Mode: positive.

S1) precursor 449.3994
major [> 33 %]: 193.1588 [C13H21O+] 109.1016 [C8H13+] 135.1170 [C10H15+]. moderate [8–33 %]: 119.0857 [C9H11+] 123.0807 [C8H11O+] 211.1690 [C13H23O2+] 95.0861 [C7H11+] 137.0962 [C9H13O+] 151.1118 [C10H15O+] 175.1484 [C13H19+] 383.1232 133.1016 [C10H13+] 383.0783 83.0496 [C5H7O+]. minor [≤ 8 %]: 109.0653 [C7H9O+] 81.0705 [C6H9+] 67.0551 [C5H7+] 69.0708 [C5H9+] 107.0860 [C8H11+] 383.1704 121.1015 [C9H13+] 134.0165.
What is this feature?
Composition C29H53O3+; not identified further. Confidence 0.99. tR 7.6 min.
Candidates for C29H52O3 [M+H]+, with the chance of each: CCCCCCCCCCCCCCCC(=O)OC(C)CCC1C(C)=CC(=O)CC1(C)C (in silico): 0.09; C=C1CCC(OC(=O)CCCCCCCCCCCCCCC)C(C)(C)C1CCC(C)=O: 0.08; something else: 0.83

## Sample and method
Sample origin: Geissospermum laeve
Instrument: Q Exactive
Preparation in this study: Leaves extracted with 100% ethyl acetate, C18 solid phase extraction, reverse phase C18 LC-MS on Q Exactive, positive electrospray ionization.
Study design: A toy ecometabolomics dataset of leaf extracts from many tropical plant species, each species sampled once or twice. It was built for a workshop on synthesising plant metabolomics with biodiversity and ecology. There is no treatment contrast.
Sample: extract: ethyl acetate (100%); material: leaves; method: Q Exactive, reverse phase C18, ESI positive
Dataset: sdiv ecometabolomics toydataset
